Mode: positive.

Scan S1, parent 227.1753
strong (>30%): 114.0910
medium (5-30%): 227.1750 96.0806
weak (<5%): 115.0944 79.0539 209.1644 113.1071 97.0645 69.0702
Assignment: The ion is C12H23N2O2+. Elutes at 1.3 min.
Assigned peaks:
  79.0539 C6H7+
  96.0806 C6H10N+
  114.0910 C6H12NO+
  209.1644 C12H21N2O+ (loss of H2O)
  227.1750 C12H23N2O2+ precursor

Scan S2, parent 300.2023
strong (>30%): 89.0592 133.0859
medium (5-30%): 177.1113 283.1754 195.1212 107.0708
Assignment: [M+NH4]+ of C12H26O7: Hexaethylene glycol, OCCOCCOCCOCCOCCOCCO. Class: Organooxygen compounds. Elutes at 2.6 min.
Possible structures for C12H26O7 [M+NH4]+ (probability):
  Hexaethylene glycol, OCCOCCOCCOCCOCCOCCO 94%
  other 6%
Assigned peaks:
  89.0592 C4H9O2+ (*CCOCCO)
  107.0708 C4H11O3+ (*OCCOCCO)
  133.0859 C6H13O3+ (*CCOCCOCCO)
  283.1754 C12H27O7+ (loss of NH3)

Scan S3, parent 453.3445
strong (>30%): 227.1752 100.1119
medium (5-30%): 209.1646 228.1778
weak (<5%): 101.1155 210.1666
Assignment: The ion is C24H45N4O4+. Elutes at 1.9 min.
Assigned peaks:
  100.1119 C6H14N+
  209.1646 C12H21N2O+
  227.1752 C12H23N2O2+

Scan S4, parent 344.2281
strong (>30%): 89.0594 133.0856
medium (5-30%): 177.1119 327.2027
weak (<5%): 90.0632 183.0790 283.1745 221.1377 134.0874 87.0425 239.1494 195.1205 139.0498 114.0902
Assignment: Tentative: heptaethylene glycol (C14H30O8, [M+NH4]+), OCCOCCOCCOCCOCCOCCOCCO, or a close isomer. Elutes at 2.8 min.
Assigned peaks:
  89.0594 C4H9O2+
  133.0856 C6H13O3+

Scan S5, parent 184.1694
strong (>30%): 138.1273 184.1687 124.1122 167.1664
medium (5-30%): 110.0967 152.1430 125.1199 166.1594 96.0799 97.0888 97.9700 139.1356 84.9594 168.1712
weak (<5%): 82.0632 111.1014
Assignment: Ion C11H22NO+, likely [M+H]+ of C11H21NO; structure open. Elutes at 2.7 min.
Assigned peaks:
  96.0799 C6H10N+ (loss of C5H12O)
  110.0967 C7H12N+ (loss of C4H10O)
  124.1122 C8H14N+ (loss of C3H8O)
  138.1273 C9H16N+ (loss of C2H6O)
  152.1430 C10H18N+ (loss of CH4O)
  166.1594 C11H20N+ (loss of H2O)
  184.1687 C11H22NO+ precursor

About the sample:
Source given for the study: Marine Sediment
Mass spectrometer: impact
Method: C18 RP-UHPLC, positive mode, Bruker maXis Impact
Extract: 50% methanol
Material: marine reef sediment
Title: SEED Sediment Samples Dec 2018
MassIVE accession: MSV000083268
